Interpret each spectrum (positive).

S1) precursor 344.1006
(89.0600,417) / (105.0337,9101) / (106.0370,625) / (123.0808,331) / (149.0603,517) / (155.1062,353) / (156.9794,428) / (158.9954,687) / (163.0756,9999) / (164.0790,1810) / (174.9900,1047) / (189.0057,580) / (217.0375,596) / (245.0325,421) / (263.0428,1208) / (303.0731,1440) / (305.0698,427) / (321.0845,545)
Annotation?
Unassigned. tR 3.2 min.

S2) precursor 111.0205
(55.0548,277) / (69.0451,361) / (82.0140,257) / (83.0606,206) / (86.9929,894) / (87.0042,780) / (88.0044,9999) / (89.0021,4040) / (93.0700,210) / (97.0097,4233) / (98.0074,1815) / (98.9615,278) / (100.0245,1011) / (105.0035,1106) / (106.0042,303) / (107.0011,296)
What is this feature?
No confident match or formula. tR 3.2 min.

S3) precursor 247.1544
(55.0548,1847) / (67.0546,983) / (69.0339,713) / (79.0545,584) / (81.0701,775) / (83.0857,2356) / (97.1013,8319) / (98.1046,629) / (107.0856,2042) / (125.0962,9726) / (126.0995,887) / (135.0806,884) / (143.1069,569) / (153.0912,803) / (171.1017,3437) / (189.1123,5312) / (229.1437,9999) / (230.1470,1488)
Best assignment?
C12H23O5+; most likely C12H22O5 as [M+H]+. No structure assigned. tR 3.2 min.
Peak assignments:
229.1437 C12H21O4+ loss of H2O
189.1123 C9H17O4+ loss of C3H6O
171.1017 C9H15O3+ loss of C3H8O2
153.0912 C9H13O2+ loss of C3H10O3
143.1069 C8H15O2+
135.0806 C9H11O+
125.0962 C8H13O+
107.0856 C8H11+
97.1013 C7H13+
83.0857 C6H11+
81.0701 C6H9+
79.0545 C6H7+
69.0339 C4H5O+
67.0546 C5H7+
55.0548 C4H7+
Ranked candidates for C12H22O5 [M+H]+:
9-(3-hydroxypropoxy)-9-oxononanoic acid, O=C(O)CCCCCCCC(=O)OCCCO: 0.49
9-(2-hydroxypropoxy)-9-oxononanoic acid, CC(O)COC(=O)CCCCCCCC(=O)O: 0.15
9-(1-hydroxypropan-2-yloxy)-9-oxononanoic acid, CC(CO)OC(=O)CCCCCCCC(=O)O: 0.04
other: 0.32

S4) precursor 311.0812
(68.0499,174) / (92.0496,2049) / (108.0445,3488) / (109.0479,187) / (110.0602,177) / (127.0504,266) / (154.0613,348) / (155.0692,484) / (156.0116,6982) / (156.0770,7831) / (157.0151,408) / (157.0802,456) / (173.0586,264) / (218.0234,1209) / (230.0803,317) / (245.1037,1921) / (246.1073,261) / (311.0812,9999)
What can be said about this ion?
[M+H]+, C12H14N4O4S, O(C)c1nc(NS(=O)(=O)c2ccc(N)cc2)cc(OC)n1, Sulfadimethoxine [level 2] Could also be Sulfadoxine (COc1ncnc(NS(=O)(=O)c2ccc(N)cc2)c1OC). Class: Benzene and substituted derivatives. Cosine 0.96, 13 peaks. tR 3.2 min.
Peak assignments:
311.0812 precursor
245.1037 C12H13N4O2+ loss of H2O2S
218.0234 C6H8N3O4S+ loss of C6H7N
156.0770 C6H10N3O2+
156.0116 C6H6NO2S+
154.0613 C6H8N3O2+
127.0504 C5H7N2O2+
110.0602 C6H8NO+
108.0445 C6H6NO+
92.0496 C6H6N+

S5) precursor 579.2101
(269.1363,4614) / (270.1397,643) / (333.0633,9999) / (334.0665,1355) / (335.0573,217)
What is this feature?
Unassigned. tR 3.2 min.

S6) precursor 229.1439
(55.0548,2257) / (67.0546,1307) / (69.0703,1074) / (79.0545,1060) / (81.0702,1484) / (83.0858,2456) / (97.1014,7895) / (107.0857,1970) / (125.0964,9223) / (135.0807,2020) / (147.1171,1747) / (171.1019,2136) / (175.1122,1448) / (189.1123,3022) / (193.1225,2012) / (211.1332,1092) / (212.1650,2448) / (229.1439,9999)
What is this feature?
Ion formula C12H21O4+; adduct and structure open. tR 3.3 min.
Peak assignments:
229.1439 precursor
211.1332 C12H19O3+ loss of H2O
193.1225 C12H17O2+ loss of 2 H2O
189.1123 C9H17O4+ loss of C3H4
175.1122 C12H15O+ loss of 3 H2O
171.1019 C9H15O3+ loss of C3H6O
147.1171 C11H15+ loss of CH6O4
135.0807 C9H11O+ loss of C3H10O3
125.0964 C8H13O+
107.0857 C8H11+
97.1014 C7H13+
83.0858 C6H11+
81.0702 C6H9+
79.0545 C6H7+
69.0703 C5H9+
67.0546 C5H7+
55.0548 C4H7+

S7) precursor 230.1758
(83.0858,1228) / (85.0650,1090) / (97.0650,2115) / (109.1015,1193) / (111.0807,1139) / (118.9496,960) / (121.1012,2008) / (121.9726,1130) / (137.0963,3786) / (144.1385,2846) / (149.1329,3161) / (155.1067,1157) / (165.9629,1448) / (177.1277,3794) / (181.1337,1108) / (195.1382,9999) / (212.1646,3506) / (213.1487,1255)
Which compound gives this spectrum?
Ion formula C12H24NO3+; adduct and structure open. tR 3.4 min.
Peak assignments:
213.1487 C12H21O3+ loss of NH3
212.1646 C12H22NO2+ loss of H2O
195.1382 C12H19O2+ loss of H2O + NH3
177.1277 C12H17O+ loss of 2 H2O + NH3
155.1067 C9H15O2+ loss of C3H9NO
149.1329 C11H17+ loss of CH7NO3
144.1385 C8H18NO+ loss of C4H6O2
137.0963 C9H13O+ loss of C3H11NO2
121.1012 C9H13+
111.0807 C7H11O+
109.1015 C8H13+
97.0650 C6H9O+
85.0650 C5H9O+
83.0858 C6H11+

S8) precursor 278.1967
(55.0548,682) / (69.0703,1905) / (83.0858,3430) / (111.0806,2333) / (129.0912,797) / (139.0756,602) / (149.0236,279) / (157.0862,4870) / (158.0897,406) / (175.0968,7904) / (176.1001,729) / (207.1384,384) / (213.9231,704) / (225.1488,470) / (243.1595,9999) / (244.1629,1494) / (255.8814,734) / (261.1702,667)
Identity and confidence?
C13H28NO5+; most likely C13H24O5 as [M+NH4]+. No structure assigned. Likely class: Hydroxy acids and derivatives. tR 3.5 min.
Peak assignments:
261.1702 C13H25O5+ loss of NH3
243.1595 C13H23O4+ loss of H2O + NH3
225.1488 C13H21O3+ loss of 2 H2O + NH3
175.0968 C8H15O4+
139.0756 C8H11O2+
129.0912 C7H13O2+
111.0806 C7H11O+
83.0858 C6H11+
69.0703 C5H9+
55.0548 C4H7+
Ranked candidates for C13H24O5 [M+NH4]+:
CC(C)(CO)COC(=O)CCCCCCC(=O)O (in silico): 0.17
8-(5-hydroxypentoxy)-8-oxooctanoic acid, O=C(O)CCCCCCC(=O)OCCCCCO: 0.08
other: 0.75

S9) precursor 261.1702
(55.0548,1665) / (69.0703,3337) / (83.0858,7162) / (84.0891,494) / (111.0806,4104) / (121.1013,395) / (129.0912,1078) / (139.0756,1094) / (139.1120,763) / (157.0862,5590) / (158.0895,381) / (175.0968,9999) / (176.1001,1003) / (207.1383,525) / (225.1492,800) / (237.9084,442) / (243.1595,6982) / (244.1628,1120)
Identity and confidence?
C13H25O5+; most likely C13H24O5 as [M+H]+. No structure assigned. tR 3.5 min.
Peak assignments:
243.1595 C13H23O4+ loss of H2O
225.1492 C13H21O3+ loss of 2 H2O
207.1383 C13H19O2+ loss of 3 H2O
175.0968 C8H15O4+ loss of C5H10O
157.0862 C8H13O3+
139.1120 C9H15O+
139.0756 C8H11O2+
129.0912 C7H13O2+
111.0806 C7H11O+
83.0858 C6H11+
69.0703 C5H9+
55.0548 C4H7+
Ranked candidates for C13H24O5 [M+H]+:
CC(C)(CO)COC(=O)CCCCCCC(=O)O (in silico): 0.12
8-(5-hydroxypentoxy)-8-oxooctanoic acid, O=C(O)CCCCCCC(=O)OCCCCCO: 0.06
other: 0.82

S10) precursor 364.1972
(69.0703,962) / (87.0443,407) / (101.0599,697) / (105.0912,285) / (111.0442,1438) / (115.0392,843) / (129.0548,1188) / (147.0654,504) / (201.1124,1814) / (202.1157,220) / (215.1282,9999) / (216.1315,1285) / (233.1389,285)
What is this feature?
C16H30NO8+; most likely C16H26O8 as [M+NH4]+. No structure assigned. Likely class: Carboxylic acids and derivatives. tR 3.5 min.
Peak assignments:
215.1282 C11H19O4+
201.1124 C10H17O4+
147.0654 C6H11O4+
129.0548 C6H9O3+
115.0392 C5H7O3+
111.0442 C6H7O2+
101.0599 C5H9O2+
87.0443 C4H7O2+
69.0703 C5H9+

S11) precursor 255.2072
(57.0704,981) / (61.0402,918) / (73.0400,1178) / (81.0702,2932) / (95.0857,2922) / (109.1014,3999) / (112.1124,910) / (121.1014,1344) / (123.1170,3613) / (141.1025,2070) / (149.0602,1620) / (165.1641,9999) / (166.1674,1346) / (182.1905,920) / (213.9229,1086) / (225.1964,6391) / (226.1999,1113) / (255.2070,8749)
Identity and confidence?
Ion formula C14H27N2O2+; adduct and structure open. tR 3.5 min.
Peak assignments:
255.2070 precursor
225.1964 C13H25N2O+ loss of CH2O
182.1905 C12H24N+ loss of C2H3NO2
165.1641 C12H21+ loss of C2H6N2O2
141.1025 C7H13N2O+
123.1170 C9H15+
121.1014 C9H13+
112.1124 C7H14N+
109.1014 C8H13+
95.0857 C7H11+
81.0702 C6H9+
73.0400 C2H5N2O+
57.0704 C4H9+

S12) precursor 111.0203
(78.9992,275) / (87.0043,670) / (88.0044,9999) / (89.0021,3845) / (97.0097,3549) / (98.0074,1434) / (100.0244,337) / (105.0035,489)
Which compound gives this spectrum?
Not annotated. tR 3.6 min.

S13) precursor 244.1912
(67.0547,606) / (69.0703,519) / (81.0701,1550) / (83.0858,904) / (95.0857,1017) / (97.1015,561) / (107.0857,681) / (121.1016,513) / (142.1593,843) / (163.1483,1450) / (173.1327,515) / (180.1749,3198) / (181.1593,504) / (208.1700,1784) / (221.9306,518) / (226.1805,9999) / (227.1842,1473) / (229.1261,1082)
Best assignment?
C13H26NO3+; most likely C13H25NO3 as [M+H]+. No structure assigned. Likely class: Fatty Acyls. tR 3.7 min.
Peak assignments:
226.1805 C13H24NO2+ loss of H2O
208.1700 C13H22NO+ loss of 2 H2O
181.1593 C12H21O+ loss of CH5NO2
180.1749 C12H22N+ loss of CH2O2 + H2O
173.1327 C13H17+ loss of H9NO3
163.1483 C12H19+ loss of CH7NO3
142.1593 C9H20N+
121.1016 C9H13+
107.0857 C8H11+
97.1015 C7H13+
95.0857 C7H11+
83.0858 C6H11+
81.0701 C6H9+
69.0703 C5H9+
67.0547 C5H7+
Ranked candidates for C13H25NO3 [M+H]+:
13-amino-13-oxotridecanoic acid, NC(=O)CCCCCCCCCCCC(=O)O (in silico): 0.21
other: 0.79

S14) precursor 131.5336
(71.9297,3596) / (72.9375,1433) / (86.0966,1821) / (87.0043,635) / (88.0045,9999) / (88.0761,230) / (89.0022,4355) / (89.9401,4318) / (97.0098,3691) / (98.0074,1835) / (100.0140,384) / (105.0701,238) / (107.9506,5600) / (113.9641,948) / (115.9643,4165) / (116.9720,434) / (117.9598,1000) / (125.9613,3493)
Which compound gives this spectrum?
Unassigned. tR 3.7 min.

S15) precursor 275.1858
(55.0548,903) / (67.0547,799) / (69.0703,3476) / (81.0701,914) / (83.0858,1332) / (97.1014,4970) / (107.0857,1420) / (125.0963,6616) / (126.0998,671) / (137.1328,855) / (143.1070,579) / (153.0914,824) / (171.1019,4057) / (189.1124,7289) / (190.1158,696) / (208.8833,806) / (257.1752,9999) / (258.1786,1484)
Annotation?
C14H27O5+; most likely C14H26O5 as [M+H]+. No structure assigned. Likely class: Hydroxy acids and derivatives. tR 3.7 min.
Peak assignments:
257.1752 C14H25O4+ loss of H2O
189.1124 C9H17O4+ loss of C5H10O
171.1019 C9H15O3+
143.1070 C8H15O2+
137.1328 C10H17+
125.0963 C8H13O+
107.0857 C8H11+
97.1014 C7H13+
83.0858 C6H11+
81.0701 C6H9+
69.0703 C5H9+
67.0547 C5H7+
55.0548 C4H7+
Ranked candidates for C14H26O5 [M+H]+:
neopentyl glycol azelate, CC(C)(CO)COC(=O)CCCCCCCC(=O)O: 0.30
9-(5-hydroxypentoxy)-9-oxononanoic acid, O=C(O)CCCCCCCC(=O)OCCCCCO: 0.09
other: 0.61

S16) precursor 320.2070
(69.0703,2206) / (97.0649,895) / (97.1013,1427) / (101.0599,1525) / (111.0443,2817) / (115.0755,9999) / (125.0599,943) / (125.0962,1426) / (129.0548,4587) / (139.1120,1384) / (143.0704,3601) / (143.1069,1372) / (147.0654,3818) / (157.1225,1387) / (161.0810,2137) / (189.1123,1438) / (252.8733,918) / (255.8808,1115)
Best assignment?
C15H30NO6+; most likely C15H26O6 as [M+NH4]+. No structure assigned. tR 3.8 min.
Peak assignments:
189.1123 C9H17O4+
161.0810 C7H13O4+
157.1225 C9H17O2+
147.0654 C6H11O4+
143.1069 C8H15O2+
143.0704 C7H11O3+
139.1120 C9H15O+
129.0548 C6H9O3+
125.0962 C8H13O+
125.0599 C7H9O2+
115.0755 C6H11O2+
111.0443 C6H7O2+
101.0599 C5H9O2+
97.1013 C7H13+
97.0649 C6H9O+
69.0703 C5H9+

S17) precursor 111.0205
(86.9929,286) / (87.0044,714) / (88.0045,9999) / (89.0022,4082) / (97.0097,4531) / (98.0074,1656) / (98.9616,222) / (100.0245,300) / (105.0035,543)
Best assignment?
Unknown. tR 3.8 min.

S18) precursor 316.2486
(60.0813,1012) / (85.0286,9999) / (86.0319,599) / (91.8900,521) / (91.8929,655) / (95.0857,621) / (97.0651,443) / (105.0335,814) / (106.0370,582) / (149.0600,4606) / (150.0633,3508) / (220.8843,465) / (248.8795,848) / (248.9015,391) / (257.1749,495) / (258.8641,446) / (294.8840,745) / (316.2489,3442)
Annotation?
Lipid: CAR 10:0 (C17H33NO4, [M+H]+). tR 3.8 min.
Peak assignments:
316.2489 precursor
257.1749 C14H25O4+ loss of C3H9N
149.0600 C9H9O2+
105.0335 C7H5O+
97.0651 C6H9O+
95.0857 C7H11+
85.0286 C4H5O2+
60.0813 C3H10N+

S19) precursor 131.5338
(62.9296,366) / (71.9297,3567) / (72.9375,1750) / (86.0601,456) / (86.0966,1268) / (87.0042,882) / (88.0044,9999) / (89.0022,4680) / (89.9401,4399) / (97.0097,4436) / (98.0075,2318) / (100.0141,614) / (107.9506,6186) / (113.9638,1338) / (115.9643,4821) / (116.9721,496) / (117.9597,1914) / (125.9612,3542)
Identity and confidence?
Not annotated. tR 3.9 min.

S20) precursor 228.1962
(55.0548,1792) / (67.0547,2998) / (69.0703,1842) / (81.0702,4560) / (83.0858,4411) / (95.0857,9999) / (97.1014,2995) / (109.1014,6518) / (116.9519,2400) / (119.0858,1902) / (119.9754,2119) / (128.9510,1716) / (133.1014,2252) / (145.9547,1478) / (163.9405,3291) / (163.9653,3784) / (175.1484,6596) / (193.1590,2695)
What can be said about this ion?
Ion formula C13H26NO2+; adduct and structure open. tR 4.0 min.
Peak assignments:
193.1590 C13H21O+ loss of H2O + NH3
175.1484 C13H19+ loss of 2 H2O + NH3
133.1014 C10H13+ loss of C3H13NO2
119.0858 C9H11+
109.1014 C8H13+
97.1014 C7H13+
95.0857 C7H11+
83.0858 C6H11+
81.0702 C6H9+
69.0703 C5H9+
67.0547 C5H7+
55.0548 C4H7+

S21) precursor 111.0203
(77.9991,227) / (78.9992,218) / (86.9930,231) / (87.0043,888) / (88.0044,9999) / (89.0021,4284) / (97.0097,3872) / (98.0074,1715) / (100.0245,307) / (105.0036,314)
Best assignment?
No confident match or formula. tR 4.0 min.

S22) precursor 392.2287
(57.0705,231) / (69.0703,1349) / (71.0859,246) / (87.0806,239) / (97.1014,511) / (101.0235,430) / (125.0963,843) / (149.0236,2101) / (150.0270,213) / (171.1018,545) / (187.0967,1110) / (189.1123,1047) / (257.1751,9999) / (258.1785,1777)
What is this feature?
C18H34NO8+; most likely C18H30O8 as [M+NH4]+. No structure assigned. tR 4.0 min.
Peak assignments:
257.1751 C14H25O4+
189.1123 C9H17O4+
187.0967 C9H15O4+
171.1018 C9H15O3+
149.0236 C8H5O3+
125.0963 C8H13O+
101.0235 C4H5O3+
97.1014 C7H13+
69.0703 C5H9+
Ranked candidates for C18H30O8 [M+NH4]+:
CC(C)(COC(=O)CCCCCCCC(=O)O)COC(=O)CCC(=O)O (in silico): 0.16
other: 0.84

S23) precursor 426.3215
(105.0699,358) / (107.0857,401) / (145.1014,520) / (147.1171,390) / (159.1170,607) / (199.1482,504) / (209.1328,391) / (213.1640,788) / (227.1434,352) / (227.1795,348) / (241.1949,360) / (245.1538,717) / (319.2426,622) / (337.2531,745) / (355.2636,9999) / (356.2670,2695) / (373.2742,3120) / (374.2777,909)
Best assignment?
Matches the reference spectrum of cholic acid. Formula C24H40O5, ion [M+NH4]+, structure CC(CCC(=O)O)C1CCC2C3C(O)CC4CC(O)CCC4(C)C3CC(O)C12C. Belongs to Lipids and lipid-like molecules / Steroids and steroid derivatives. tR 4.1 min.
Peak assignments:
373.2742 C24H37O3+ loss of 2 H2O + NH3
355.2636 C24H35O2+ loss of H9NO3
337.2531 C24H33O+ loss of H11NO4
227.1795 C17H23+
227.1434 C16H19O+
213.1640 C16H21+
209.1328 C16H17+
199.1482 C15H19+
159.1170 C12H15+
147.1171 C11H15+
145.1014 C11H13+
107.0857 C8H11+
105.0699 C8H9+

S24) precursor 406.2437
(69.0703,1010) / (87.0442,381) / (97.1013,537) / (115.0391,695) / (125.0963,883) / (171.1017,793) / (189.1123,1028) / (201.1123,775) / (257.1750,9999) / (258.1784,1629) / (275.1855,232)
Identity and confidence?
C19H36NO8+; most likely C19H32O8 as [M+NH4]+. No structure assigned. tR 4.1 min.
Peak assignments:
257.1750 C14H25O4+
201.1123 C10H17O4+
189.1123 C9H17O4+
171.1017 C9H15O3+
125.0963 C8H13O+
115.0391 C5H7O3+
97.1013 C7H13+
69.0703 C5H9+
Ranked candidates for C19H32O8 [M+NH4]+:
CC(C)(COC(=O)CCCCCCCC(=O)O)COC(=O)CCCC(=O)O (in silico): 0.18
other: 0.82

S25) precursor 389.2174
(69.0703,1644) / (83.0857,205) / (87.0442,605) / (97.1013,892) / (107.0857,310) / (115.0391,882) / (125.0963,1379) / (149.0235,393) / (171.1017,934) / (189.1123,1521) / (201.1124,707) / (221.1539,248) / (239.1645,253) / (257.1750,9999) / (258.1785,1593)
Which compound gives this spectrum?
C19H33O8+; most likely C19H32O8 as [M+H]+. No structure assigned. tR 4.1 min.
Peak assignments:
257.1750 C14H25O4+
201.1124 C10H17O4+
189.1123 C9H17O4+
171.1017 C9H15O3+
125.0963 C8H13O+
115.0391 C5H7O3+
97.1013 C7H13+
87.0442 C4H7O2+
69.0703 C5H9+
Ranked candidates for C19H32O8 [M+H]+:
CC(C)(COC(=O)CCCCCCCC(=O)O)COC(=O)CCCC(=O)O (in silico): 0.17
other: 0.83

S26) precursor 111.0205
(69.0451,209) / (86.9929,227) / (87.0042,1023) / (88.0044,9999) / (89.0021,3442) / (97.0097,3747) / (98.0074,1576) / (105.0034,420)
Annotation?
Not annotated. tR 4.2 min.

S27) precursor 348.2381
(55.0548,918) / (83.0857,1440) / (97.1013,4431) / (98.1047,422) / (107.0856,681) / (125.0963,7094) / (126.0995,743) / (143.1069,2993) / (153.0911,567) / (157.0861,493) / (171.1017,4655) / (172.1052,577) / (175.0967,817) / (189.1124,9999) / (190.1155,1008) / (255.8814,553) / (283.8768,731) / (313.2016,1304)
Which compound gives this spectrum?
C17H34NO6+; most likely C17H30O6 as [M+NH4]+. No structure assigned. Likely class: Fatty Acyls. tR 4.2 min.
Peak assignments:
313.2016 C17H29O5+ loss of H2O + NH3
189.1124 C9H17O4+
175.0967 C8H15O4+
171.1017 C9H15O3+
157.0861 C8H13O3+
153.0911 C9H13O2+
143.1069 C8H15O2+
125.0963 C8H13O+
107.0856 C8H11+
97.1013 C7H13+
83.0857 C6H11+
55.0548 C4H7+

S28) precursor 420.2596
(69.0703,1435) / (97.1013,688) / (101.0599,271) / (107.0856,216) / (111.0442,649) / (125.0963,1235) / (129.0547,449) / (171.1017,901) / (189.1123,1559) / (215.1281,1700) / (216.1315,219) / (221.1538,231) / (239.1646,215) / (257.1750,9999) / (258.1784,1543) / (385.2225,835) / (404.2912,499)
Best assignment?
C20H38NO8+; most likely C20H34O8 as [M+NH4]+. No structure assigned. tR 4.3 min.
Peak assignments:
385.2225 C20H33O7+ loss of H2O + NH3
257.1750 C14H25O4+
215.1281 C11H19O4+
189.1123 C9H17O4+
171.1017 C9H15O3+
129.0547 C6H9O3+
125.0963 C8H13O+
111.0442 C6H7O2+
97.1013 C7H13+
69.0703 C5H9+
Ranked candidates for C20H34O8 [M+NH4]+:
CC(C)(COC(=O)CCCCCCCC(=O)O)COC(=O)CCCCC(=O)O (in silico): 0.21
other: 0.79

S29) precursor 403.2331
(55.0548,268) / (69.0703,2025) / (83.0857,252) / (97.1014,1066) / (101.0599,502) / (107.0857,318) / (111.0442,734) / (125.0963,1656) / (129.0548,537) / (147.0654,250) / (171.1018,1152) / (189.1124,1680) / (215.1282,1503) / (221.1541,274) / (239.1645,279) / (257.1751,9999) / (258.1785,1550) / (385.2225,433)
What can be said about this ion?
C20H35O8+; most likely C20H34O8 as [M+H]+. No structure assigned. tR 4.3 min.
Peak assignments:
385.2225 C20H33O7+ loss of H2O
257.1751 C14H25O4+
215.1282 C11H19O4+
189.1124 C9H17O4+
171.1018 C9H15O3+
129.0548 C6H9O3+
125.0963 C8H13O+
111.0442 C6H7O2+
101.0599 C5H9O2+
97.1014 C7H13+
69.0703 C5H9+
Ranked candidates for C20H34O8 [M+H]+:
CC(C)(COC(=O)CCCCCCCC(=O)O)COC(=O)CCCCC(=O)O (in silico): 0.18
other: 0.82

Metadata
Sample origin: Mus musculus
Acquired on: Q Exactive
Study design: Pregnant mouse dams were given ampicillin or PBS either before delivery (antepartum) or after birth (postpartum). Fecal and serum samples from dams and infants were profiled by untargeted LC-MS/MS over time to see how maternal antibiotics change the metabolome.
Material: serum
Method: C18 positive mode DDA Q Exactive
Title: Maternal Infant Mouse Antibiotics
Keywords: antibiotics, milk
